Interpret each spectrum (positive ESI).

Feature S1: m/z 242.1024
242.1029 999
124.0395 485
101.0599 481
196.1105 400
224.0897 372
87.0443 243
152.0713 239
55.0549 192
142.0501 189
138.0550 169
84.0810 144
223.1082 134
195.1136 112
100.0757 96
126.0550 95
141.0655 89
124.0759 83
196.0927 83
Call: Composition C11H16NO5+; not identified further. RT 25 s.
Annotated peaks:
  m/z 55.0549 C4H7+
  m/z 84.0810 C5H10N+
  m/z 87.0443 C4H7O2+
  m/z 100.0757 C5H10NO+
  m/z 101.0599 C5H9O2+
  m/z 124.0395 C6H6NO2+
  m/z 124.0759 C7H10NO+
  m/z 126.0550 C6H8NO2+
  m/z 138.0550 C7H8NO2+
  m/z 142.0501 C6H8NO3+
  m/z 152.0713 C8H10NO2+
  m/z 242.1029 C11H16NO5+ (precursor)

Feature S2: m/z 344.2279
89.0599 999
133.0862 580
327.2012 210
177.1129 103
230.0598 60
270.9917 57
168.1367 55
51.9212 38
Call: C14H30O8, seen as [M+NH4]+; assigned to heptaethylene glycol, OCCOCCOCCOCCOCCOCCOCCO. RT 131 s.
Annotated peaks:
  m/z 89.0599 C4H9O2+ from *CCOCCO
  m/z 133.0862 C6H13O3+ from *CCOCCOCCO
  m/z 177.1129 C8H17O4+ from *CCOCCOCCOCCO
  m/z 327.2012 C14H31O8+
Structure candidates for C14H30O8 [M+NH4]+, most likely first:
  heptaethylene glycol, OCCOCCOCCOCCOCCOCCOCCO 95%
  something else 5%

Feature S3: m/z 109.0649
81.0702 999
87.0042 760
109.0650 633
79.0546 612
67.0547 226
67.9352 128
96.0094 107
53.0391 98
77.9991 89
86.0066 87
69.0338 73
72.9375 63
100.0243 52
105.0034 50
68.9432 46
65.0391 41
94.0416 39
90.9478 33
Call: Composition C7H9O+; not identified further. RT 133 s.
Annotated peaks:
  m/z 53.0391 C4H5+
  m/z 65.0391 C5H5+
  m/z 67.0547 C5H7+
  m/z 69.0338 C4H5O+
  m/z 79.0546 C6H7+
  m/z 81.0702 C6H9+
  m/z 109.0650 C7H9O+ (precursor)

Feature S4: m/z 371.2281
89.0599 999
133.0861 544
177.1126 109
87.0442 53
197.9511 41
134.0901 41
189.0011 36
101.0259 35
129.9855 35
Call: C16H34O9, seen as [M+H]+; assigned to Octaethylene glycol, OCCOCCOCCOCCOCCOCCOCCOCCO. Likely class: Organooxygen compounds. RT 147 s.
Annotated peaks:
  m/z 87.0442 C4H7O2+
  m/z 89.0599 C4H9O2+ from *CCOCCO
  m/z 133.0861 C6H13O3+ from *CCOCCOCCO
  m/z 177.1126 C8H17O4+ from *CCOCCOCCOCCO
Structure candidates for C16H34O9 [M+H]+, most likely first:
  Octaethylene glycol, OCCOCCOCCOCCOCCOCCOCCOCCO 91%
  something else 9%

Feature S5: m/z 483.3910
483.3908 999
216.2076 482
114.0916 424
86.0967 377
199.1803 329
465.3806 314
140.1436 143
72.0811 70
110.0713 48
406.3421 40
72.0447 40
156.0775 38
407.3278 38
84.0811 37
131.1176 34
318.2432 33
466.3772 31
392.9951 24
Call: Ion C26H51N4O4+, likely [M+H]+ of C26H50N4O4; structure open. RT 196 s.
Annotated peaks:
  m/z 72.0447 C3H6NO+
  m/z 72.0811 C4H10N+
  m/z 84.0811 C5H10N+
  m/z 86.0967 C5H12N+
  m/z 110.0713 C5H8N3+
  m/z 114.0916 C6H12NO+
  m/z 131.1176 C6H15N2O+
  m/z 140.1436 C9H18N+
  m/z 156.0775 C6H10N3O2+
  m/z 199.1803 C11H23N2O+
  m/z 216.2076 C11H26N3O+
  m/z 407.3278 C24H43N2O3+
  m/z 465.3806 C26H49N4O3+
  m/z 483.3908 C26H51N4O4+ (precursor)

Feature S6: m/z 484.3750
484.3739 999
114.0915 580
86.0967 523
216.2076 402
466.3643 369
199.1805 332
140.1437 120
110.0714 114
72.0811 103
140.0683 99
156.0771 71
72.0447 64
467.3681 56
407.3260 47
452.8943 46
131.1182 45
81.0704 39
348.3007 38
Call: Best ion formula, uncertain: C26H50N3O5+. RT 220 s.
Annotated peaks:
  m/z 72.0447 C3H6NO+
  m/z 72.0811 C4H10N+
  m/z 81.0704 C6H9+
  m/z 86.0967 C5H12N+
  m/z 110.0714 C5H8N3+
  m/z 114.0915 C6H12NO+
  m/z 131.1182 C6H15N2O+
  m/z 140.1437 C9H18N+
  m/z 156.0771 C6H10N3O2+
  m/z 199.1805 C11H23N2O+
  m/z 216.2076 C11H26N3O+
  m/z 348.3007 C21H38N3O+
  m/z 466.3643 C26H48N3O4+
  m/z 484.3739 C26H50N3O5+ (precursor)

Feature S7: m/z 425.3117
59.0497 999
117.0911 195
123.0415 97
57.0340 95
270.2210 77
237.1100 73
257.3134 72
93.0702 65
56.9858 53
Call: C21H44O8, seen as [M+H]+; assigned to PPG (7), CC(O)COC(C)COC(C)COC(C)COC(C)COC(C)COC(C)CO. Likely class: Organooxygen compounds. RT 255 s.
Annotated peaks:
  m/z 57.0340 C3H5O+
  m/z 59.0497 C3H7O+
  m/z 93.0702 C7H9+
  m/z 117.0911 C6H13O2+
Structure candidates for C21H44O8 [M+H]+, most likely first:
  PPG (7), CC(O)COC(C)COC(C)COC(C)COC(C)COC(C)COC(C)CO 94%
  something else 6%

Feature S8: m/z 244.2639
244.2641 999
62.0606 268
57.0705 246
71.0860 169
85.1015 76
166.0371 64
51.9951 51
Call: Composition C15H34NO+; not identified further. RT 305 s.
Annotated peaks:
  m/z 57.0705 C4H9+
  m/z 62.0606 C2H8NO+
  m/z 71.0860 C5H11+
  m/z 85.1015 C6H13+
  m/z 244.2641 C15H34NO+ (precursor)

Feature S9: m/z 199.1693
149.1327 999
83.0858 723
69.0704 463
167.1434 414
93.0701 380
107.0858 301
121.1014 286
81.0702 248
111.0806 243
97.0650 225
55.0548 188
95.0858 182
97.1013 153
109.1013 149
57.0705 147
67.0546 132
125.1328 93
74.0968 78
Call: Level 3: related to the [M+H-H2O]+ ion of Dodecanedioic acid, O=C(O)CCCCCCCCCCC(=O)O, with +H2 -O (-13.9793 Da). That gives C12H23O2+. Suggests a carbonyl reduced to CH2. Treat the relationship as a lead only. RT 323 s.
Annotated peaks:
  m/z 55.0548 C4H7+
  m/z 57.0705 C4H9+
  m/z 67.0546 C5H7+
  m/z 69.0704 C5H9+
  m/z 81.0702 C6H9+
  m/z 83.0858 C6H11+
  m/z 93.0701 C7H9+
  m/z 95.0858 C7H11+
  m/z 97.0650 C6H9O+
  m/z 97.1013 C7H13+
  m/z 107.0858 C8H11+
  m/z 109.1013 C8H13+
  m/z 111.0806 C7H11O+
  m/z 121.1014 C9H13+
  m/z 125.1328 C9H17+
  m/z 149.1327 C11H17+
  m/z 167.1434 C11H19O+

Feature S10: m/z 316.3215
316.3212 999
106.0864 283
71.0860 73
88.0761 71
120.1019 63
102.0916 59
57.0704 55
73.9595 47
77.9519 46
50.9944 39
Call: Composition C19H42NO2+; not identified further. RT 344 s.
Annotated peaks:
  m/z 57.0704 C4H9+
  m/z 71.0860 C5H11+
  m/z 316.3212 C19H42NO2+ (precursor)

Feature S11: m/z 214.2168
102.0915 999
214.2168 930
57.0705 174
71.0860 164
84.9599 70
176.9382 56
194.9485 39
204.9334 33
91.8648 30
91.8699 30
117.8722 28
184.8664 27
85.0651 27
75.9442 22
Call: Ion C13H28NO+, likely [M+H]+ of C13H27NO; structure open. RT 350 s.
Annotated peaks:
  m/z 57.0705 C4H9+
  m/z 71.0860 C5H11+
  m/z 102.0915 C5H12NO+
  m/z 214.2168 C13H28NO+ (precursor)
Structure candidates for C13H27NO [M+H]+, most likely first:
  N-octylpentanamide, CCCCCCCCNC(=O)CCCC 10%
  something else 90%

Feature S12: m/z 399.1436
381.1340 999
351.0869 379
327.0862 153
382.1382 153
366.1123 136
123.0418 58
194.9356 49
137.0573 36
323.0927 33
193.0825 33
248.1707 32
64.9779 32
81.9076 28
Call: C21H18F3N4O+ fits the precursor and fragments; [M+H]+ of C21H17F3N4O. Structure not assigned. RT 352 s.
Annotated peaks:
  m/z 123.0418 C5H6F3+
  m/z 327.0862 C17H10F3N4+
  m/z 381.1340 C21H16F3N4+

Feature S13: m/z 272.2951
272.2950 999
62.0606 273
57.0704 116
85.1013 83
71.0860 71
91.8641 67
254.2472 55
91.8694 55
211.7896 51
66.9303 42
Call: Ion C17H38NO+, likely [M+H]+ of C17H37NO; structure open. RT 358 s.
Annotated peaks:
  m/z 57.0704 C4H9+
  m/z 62.0606 C2H8NO+
  m/z 71.0860 C5H11+
  m/z 85.1013 C6H13+
  m/z 272.2950 C17H38NO+ (precursor)
Structure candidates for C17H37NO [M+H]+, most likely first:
  CCCCCCCCCCCCCC(C)NCCO (in silico) 12%
  2-pentadecoxyethanamine, CCCCCCCCCCCCCCCOCCN 10%
  something else 78%

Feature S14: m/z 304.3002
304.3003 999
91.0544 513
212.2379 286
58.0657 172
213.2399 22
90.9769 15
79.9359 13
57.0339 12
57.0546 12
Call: Composition C21H38N+; not identified further. RT 375 s.
Annotated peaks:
  m/z 58.0657 C3H8N+
  m/z 91.0544 C7H7+
  m/z 212.2379 C14H30N+
  m/z 304.3003 C21H38N+ (precursor)

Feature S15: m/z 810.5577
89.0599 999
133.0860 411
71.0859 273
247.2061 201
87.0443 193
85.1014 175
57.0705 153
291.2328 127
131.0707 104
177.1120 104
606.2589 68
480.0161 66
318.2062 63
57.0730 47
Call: Ion C41H80NO14+, likely [M+NH4]+ of C41H76O14; structure open. RT 405 s.
Annotated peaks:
  m/z 57.0705 C4H9+
  m/z 71.0859 C5H11+
  m/z 85.1014 C6H13+
  m/z 87.0443 C4H7O2+
  m/z 89.0599 C4H9O2+
  m/z 131.0707 C6H11O3+
  m/z 133.0860 C6H13O3+
  m/z 177.1120 C8H17O4+
  m/z 247.2061 C17H27O+
  m/z 291.2328 C19H31O2+
  m/z 318.2062 C19H28NO3+
Structure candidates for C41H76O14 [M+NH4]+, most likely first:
  CCCCCCCCCc1ccc(OCCOCCOCCOCCOCCOCCOCCOCCOCCOCCOCCOCCOCCO)cc1 46%
  CCCCCCC(C)(C)c1ccc(OCCOCCOCCOCCOCCOCCOCCOCCOCCOCCOCCOCCOCCO)cc1 7%
  CCC(C)CCC(CC)c1ccc(OCCOCCOCCOCCOCCOCCOCCOCCOCCOCCOCCOCCOCCO)cc1 5%
  CCCCCC(C)(CC)c1ccc(OCCOCCOCCOCCOCCOCCOCCOCCOCCOCCOCCOCCOCCO)cc1 4%
  something else 38%

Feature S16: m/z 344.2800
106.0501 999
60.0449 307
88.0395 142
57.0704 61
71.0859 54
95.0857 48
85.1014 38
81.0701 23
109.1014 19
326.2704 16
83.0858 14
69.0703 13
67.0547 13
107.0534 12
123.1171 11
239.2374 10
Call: Level 2: Ser-C16:0 | C19H37NO4 | [M+H]+ | CCCCCCCCCCCCCCCC(=O)NC(CO)C(=O)O Branching and double-bond position are not determined by this spectrum. RT 413 s.
Annotated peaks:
  m/z 57.0704 C4H9+
  m/z 60.0449 C2H6NO+
  m/z 67.0547 C5H7+
  m/z 69.0703 C5H9+
  m/z 71.0859 C5H11+
  m/z 81.0701 C6H9+
  m/z 83.0858 C6H11+
  m/z 85.1014 C6H13+
  m/z 88.0395 C3H6NO2+
  m/z 95.0857 C7H11+
  m/z 106.0501 C3H8NO3+
  m/z 109.1014 C8H13+
  m/z 123.1171 C9H15+

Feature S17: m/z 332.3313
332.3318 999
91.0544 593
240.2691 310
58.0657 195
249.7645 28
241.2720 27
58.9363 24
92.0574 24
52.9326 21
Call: Composition C23H42N+; not identified further. RT 422 s.
Annotated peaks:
  m/z 58.0657 C3H8N+
  m/z 91.0544 C7H7+
  m/z 240.2691 C16H34N+
  m/z 332.3318 C23H42N+ (precursor)

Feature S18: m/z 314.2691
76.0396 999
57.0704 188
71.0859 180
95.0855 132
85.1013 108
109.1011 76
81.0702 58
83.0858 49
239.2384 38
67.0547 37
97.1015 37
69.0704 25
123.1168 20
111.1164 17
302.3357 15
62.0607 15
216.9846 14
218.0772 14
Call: Neutral formula C18H35NO3 ([M+H]+); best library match N-palmitoylglycine, SMILES CCCCCCCCCCCCCCCC(=O)NCC(=O)O. The spectrum does not place double bonds or branches. RT 434 s.
Annotated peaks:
  m/z 57.0704 C4H9+
  m/z 67.0547 C5H7+
  m/z 69.0704 C5H9+
  m/z 71.0859 C5H11+
  m/z 76.0396 C2H6NO2+
  m/z 81.0702 C6H9+
  m/z 83.0858 C6H11+
  m/z 85.1013 C6H13+
  m/z 95.0855 C7H11+
  m/z 97.1015 C7H13+
  m/z 109.1011 C8H13+
  m/z 123.1168 C9H15+

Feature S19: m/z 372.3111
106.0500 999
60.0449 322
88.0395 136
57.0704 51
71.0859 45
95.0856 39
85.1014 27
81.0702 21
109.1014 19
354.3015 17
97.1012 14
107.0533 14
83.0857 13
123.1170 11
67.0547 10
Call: Putatively Ser-C18:0 (C21H41NO4, [M+H]+): O=C(O)C(CO)NC(=O)CCCCCCCCCCCCCCCCC Branching and double-bond position are not determined by this spectrum. RT 456 s.
Annotated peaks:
  m/z 57.0704 C4H9+
  m/z 60.0449 C2H6NO+
  m/z 67.0547 C5H7+
  m/z 71.0859 C5H11+
  m/z 81.0702 C6H9+
  m/z 85.1014 C6H13+
  m/z 88.0395 C3H6NO2+
  m/z 95.0856 C7H11+
  m/z 106.0500 C3H8NO3+
  m/z 109.1014 C8H13+

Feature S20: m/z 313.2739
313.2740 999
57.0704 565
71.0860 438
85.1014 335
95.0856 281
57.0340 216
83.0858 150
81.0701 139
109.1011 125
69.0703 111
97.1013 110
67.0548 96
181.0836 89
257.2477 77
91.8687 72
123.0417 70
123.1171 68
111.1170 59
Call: Composition C19H37O3+; not identified further. Likely class: Glycerolipids. RT 461 s.
Annotated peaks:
  m/z 57.0340 C3H5O+
  m/z 57.0704 C4H9+
  m/z 67.0548 C5H7+
  m/z 69.0703 C5H9+
  m/z 71.0860 C5H11+
  m/z 81.0701 C6H9+
  m/z 83.0858 C6H11+
  m/z 85.1014 C6H13+
  m/z 95.0856 C7H11+
  m/z 97.1013 C7H13+
  m/z 109.1011 C8H13+
  m/z 111.1170 C8H15+
  m/z 123.1171 C9H15+
  m/z 257.2477 C16H33O2+
  m/z 313.2740 C19H37O3+ (precursor)

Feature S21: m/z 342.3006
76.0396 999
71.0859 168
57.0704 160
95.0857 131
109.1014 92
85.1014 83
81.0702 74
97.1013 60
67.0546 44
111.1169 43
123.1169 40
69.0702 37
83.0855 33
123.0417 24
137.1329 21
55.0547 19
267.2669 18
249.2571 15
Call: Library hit: N-Stearoylglycine; C20H39NO3; [M+H]+; CCCCCCCCCCCCCCCCCC(=O)NCC(=O)O. Branching and double-bond position are not determined by this spectrum. RT 475 s.
Annotated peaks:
  m/z 55.0547 C4H7+
  m/z 57.0704 C4H9+
  m/z 67.0546 C5H7+
  m/z 69.0702 C5H9+
  m/z 71.0859 C5H11+
  m/z 76.0396 C2H6NO2+
  m/z 81.0702 C6H9+
  m/z 83.0855 C6H11+
  m/z 85.1014 C6H13+
  m/z 95.0857 C7H11+
  m/z 97.1013 C7H13+
  m/z 109.1014 C8H13+
  m/z 111.1169 C8H15+
  m/z 123.1169 C9H15+
  m/z 137.1329 C10H17+

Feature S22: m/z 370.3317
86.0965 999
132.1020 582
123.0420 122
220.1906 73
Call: Composition C22H44NO3+; not identified further. RT 484 s.
Annotated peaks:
  m/z 86.0965 C5H12N+
  m/z 132.1020 C6H14NO2+
  m/z 220.1906 C11H26NO3+

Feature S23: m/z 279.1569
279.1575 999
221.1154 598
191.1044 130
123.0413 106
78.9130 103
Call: Composition C14H24NaO4+; not identified further. RT 708 s.
Annotated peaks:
  m/z 123.0413 C5H8NaO2+
  m/z 191.1044 C10H16NaO2+
  m/z 221.1154 C11H18NaO3+
  m/z 279.1575 C14H24NaO4+ (precursor)

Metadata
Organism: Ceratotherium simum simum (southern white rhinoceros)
Instrument: Q Exactive
Extract: methanol-water (1:1)
Latitude and longitude as deposited: 32.88 N, 117.23 W
Setting: zoo
Health: healthy
Material: feces
Sex: female
Method: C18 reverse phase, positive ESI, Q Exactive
Dataset: SD Zoo - Rhino fecal samples 2019
Repository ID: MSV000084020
